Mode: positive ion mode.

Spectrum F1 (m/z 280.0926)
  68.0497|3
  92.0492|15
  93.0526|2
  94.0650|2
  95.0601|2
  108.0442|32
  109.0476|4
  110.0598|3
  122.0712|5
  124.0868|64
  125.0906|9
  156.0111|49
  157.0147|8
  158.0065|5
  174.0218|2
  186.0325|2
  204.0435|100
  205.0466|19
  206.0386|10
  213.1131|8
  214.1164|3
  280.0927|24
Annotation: Unassigned. It comes off at 1.9 min.

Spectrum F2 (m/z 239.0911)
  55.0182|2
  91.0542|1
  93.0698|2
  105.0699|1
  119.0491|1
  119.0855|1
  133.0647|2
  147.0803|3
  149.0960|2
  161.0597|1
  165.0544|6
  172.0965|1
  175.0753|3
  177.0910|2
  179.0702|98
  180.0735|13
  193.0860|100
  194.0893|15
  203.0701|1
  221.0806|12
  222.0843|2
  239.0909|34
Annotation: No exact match. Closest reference: 3-hydroxy-4,6-nonadienoic acid, CCC=CC=CC(O)CC(=O)O ([M+H-H2O]+ 153.0910), shifted by +86.0004 (+C3H2O3). (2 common, 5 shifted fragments) That gives C12H15O5+. The scaffold is a hypothesis. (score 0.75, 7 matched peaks). It comes off at 2.4 min.
Peaks: 55.0182 C3H3O+; 91.0542 C7H7+; 93.0698 C7H9+; 105.0699 C8H9+; 165.0544 C9H9O3+; 179.0702 C10H11O3+; 193.0860 C11H13O3+; 203.0701 C12H11O3+; 221.0806 C12H13O4+; 239.0909 precursor

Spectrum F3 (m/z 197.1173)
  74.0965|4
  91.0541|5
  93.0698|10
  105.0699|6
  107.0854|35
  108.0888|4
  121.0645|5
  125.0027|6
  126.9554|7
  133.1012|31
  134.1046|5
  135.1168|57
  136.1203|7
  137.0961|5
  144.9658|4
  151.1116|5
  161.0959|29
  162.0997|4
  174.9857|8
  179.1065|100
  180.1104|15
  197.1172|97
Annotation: [M+H]+ of Loliolide (C11H16O3); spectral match. CC1(C)CC(O)CC2(C)OC(=O)C=C12. Compound class: Organoheterocyclic compounds > Benzofurans. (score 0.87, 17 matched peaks). It comes off at 2.4 min.
Peaks: 91.0541 C7H7+; 93.0698 C7H9+; 105.0699 C8H9+; 107.0854 C8H11+; 121.0645 C8H9O+; 133.1012 C10H13+; 135.1168 C10H15+; 137.0961 C9H13O+; 151.1116 C10H15O+; 161.0959 C11H13O+; 179.1065 C11H15O2+; 197.1172 precursor

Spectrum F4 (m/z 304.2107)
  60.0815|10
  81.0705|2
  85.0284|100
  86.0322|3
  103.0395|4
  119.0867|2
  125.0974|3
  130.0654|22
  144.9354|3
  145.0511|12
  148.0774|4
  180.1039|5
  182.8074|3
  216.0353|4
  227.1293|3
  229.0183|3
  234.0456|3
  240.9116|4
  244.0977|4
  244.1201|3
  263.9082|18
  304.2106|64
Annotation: acylcarnitine; CAR 8:0;O; C15H29NO5; [M+H]+. Only the carbons, unsaturation and extra oxygens of the chain are known. It comes off at 2.3 min.
Peaks: 60.0815 C3H10N+; 85.0284 C4H5O2+; 103.0395 C4H7O3+; 130.0654 C9H8N+; 304.2106 precursor

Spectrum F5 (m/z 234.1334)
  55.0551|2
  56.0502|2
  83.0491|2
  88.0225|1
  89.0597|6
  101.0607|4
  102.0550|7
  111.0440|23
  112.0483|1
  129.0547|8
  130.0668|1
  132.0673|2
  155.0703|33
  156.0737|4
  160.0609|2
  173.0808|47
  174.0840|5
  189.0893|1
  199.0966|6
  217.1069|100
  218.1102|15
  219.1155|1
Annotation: Composition C10H20NO5+; not identified further. It comes off at 2.2 min.
Peaks: 89.0597 C4H9O2+; 111.0440 C6H7O2+; 129.0547 C6H9O3+; 155.0703 C8H11O3+; 173.0808 C8H13O4+; 199.0966 C10H15O4+; 217.1069 C10H17O5+

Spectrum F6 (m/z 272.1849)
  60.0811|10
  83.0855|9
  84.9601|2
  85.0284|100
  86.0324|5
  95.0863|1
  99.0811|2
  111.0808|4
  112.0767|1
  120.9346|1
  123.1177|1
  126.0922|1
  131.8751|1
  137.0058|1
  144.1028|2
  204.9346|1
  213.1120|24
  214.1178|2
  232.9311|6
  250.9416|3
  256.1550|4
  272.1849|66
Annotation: Fragments are those of a acylcarnitine. Mass fits CAR 7:1, C14H25NO4, as [M+H]+. The chain is known only by its carbons and double bonds. It comes off at 2.1 min.
Peaks: 60.0811 C3H10N+; 83.0855 C6H11+; 85.0284 C4H5O2+; 213.1120 C11H17O4+; 272.1849 precursor

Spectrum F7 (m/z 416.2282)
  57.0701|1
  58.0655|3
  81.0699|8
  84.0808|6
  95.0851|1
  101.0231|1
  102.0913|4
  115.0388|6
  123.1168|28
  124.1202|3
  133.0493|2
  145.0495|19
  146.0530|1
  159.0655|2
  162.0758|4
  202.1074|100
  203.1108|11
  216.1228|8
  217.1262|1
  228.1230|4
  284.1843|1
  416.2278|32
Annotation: Ion C20H34NO8+, likely [M+H]+ of C20H33NO8; structure open. It comes off at 2.0 min.
Peaks: 81.0699 C6H9+; 84.0808 C5H10N+; 102.0913 C5H12NO+; 115.0388 C5H7O3+; 123.1168 C9H15+; 145.0495 C6H9O4+; 162.0758 C6H12NO4+; 202.1074 C9H16NO4+; 216.1228 C10H18NO4+; 416.2278 precursor
Ranked candidates for C20H33NO8 [M+H]+: COC(=O)CCC(=O)OC1CC(C)(C)N(CCOC(=O)CCC(=O)O)C(C)(C)C1 (in silico) 0.21; not listed 0.79

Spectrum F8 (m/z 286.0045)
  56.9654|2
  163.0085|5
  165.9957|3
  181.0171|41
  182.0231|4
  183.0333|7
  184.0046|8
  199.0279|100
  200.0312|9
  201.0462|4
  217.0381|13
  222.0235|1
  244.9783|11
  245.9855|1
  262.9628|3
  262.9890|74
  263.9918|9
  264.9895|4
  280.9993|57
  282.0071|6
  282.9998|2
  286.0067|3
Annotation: Not annotated. It comes off at 1.9 min.

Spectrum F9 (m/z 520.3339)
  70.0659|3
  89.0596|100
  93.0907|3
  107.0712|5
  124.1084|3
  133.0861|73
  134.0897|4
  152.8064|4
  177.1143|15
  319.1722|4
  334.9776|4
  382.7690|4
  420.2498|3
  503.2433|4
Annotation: undecaethylene glycol, OCCOCCOCCOCCOCCOCCOCCOCCOCCOCCOCCO; C22H46O12, [M+NH4]+. No standard was run. Likely class: Organooxygen compounds. It comes off at 2.3 min.
Peaks: 89.0596 C4H9O2+ (piece *CCOCCO); 133.0861 C6H13O3+ (piece *CCOCCOCCO); 177.1143 C11H15NO+•
Ranked candidates for C22H46O12 [M+NH4]+: undecaethylene glycol, OCCOCCOCCOCCOCCOCCOCCOCCOCCOCCOCCO 0.94; not listed 0.06

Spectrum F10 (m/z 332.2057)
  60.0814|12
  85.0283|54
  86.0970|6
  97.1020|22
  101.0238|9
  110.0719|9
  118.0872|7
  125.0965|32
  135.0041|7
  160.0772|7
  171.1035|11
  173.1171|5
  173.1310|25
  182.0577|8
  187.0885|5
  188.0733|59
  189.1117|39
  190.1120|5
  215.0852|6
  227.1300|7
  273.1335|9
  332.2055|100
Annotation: [M+H]+ of CAR 9:1;O2, C16H29NO6 (rule-based lipid annotation). It comes off at 2.0 min.
Peaks: 60.0814 C3H10N+; 85.0283 C4H5O2+; 86.0970 C5H12N+; 97.1020 C7H13+; 101.0238 C4H5O3+; 125.0965 C8H13O+; 171.1035 C12H13N+•; 173.1171 C9H17O3+; 182.0577 C9H10O4+•; 189.1117 C9H17O4+; 227.1300 C15H17NO+•; 273.1335 C13H21O6+; 332.2055 precursor

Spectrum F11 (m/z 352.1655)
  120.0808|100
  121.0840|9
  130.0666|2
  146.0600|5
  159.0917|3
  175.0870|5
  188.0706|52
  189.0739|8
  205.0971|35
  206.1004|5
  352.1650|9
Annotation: Neutral formula C20H21N3O3 ([M+H]+); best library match H-phe-trp-oh, SMILES c1cccc(CC(N)C(=O)NC(Cc2c[nH]c3ccccc23)C(=O)O)c1. Compound class: Organic acids and derivatives > Carboxylic acids and derivatives. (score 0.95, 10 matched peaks). It comes off at 2.4 min.
Peaks: 120.0808 C8H10N+ phenylalanine immonium; 146.0600 C9H8NO+; 159.0917 C10H11N2+ tryptophan immonium; 175.0870 C10H11N2O+; 188.0706 C11H10NO2+ (piece *C(Cc1c[nH]c2ccccc12)C(=O)O); 205.0971 C11H13N2O2+ (piece *NC(Cc1c[nH]c2ccccc12)C(=O)O); 352.1650 precursor

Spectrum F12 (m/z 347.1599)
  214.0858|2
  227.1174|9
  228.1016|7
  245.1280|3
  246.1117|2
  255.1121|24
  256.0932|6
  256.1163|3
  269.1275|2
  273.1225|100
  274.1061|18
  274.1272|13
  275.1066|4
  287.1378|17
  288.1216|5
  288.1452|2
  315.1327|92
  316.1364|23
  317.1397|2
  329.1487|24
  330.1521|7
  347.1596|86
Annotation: Composition C18H23N2O5+; not identified further. It comes off at 2.0 min.
Peaks: 227.1174 C14H15N2O+; 228.1016 C14H14NO2+; 255.1121 C15H15N2O2+; 273.1225 C15H17N2O3+; 274.1061 C15H16NO4+; 287.1378 C16H19N2O3+; 288.1216 C16H18NO4+; 315.1327 C17H19N2O4+; 329.1487 C18H21N2O4+; 347.1596 precursor

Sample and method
Organism or sample type: Homo sapiens
MS platform: Q Exactive
Preparation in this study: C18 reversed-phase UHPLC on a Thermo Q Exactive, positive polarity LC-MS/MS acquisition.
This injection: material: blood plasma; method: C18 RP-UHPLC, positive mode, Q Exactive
Project: ONR HumanStudy
Keywords: Sleep
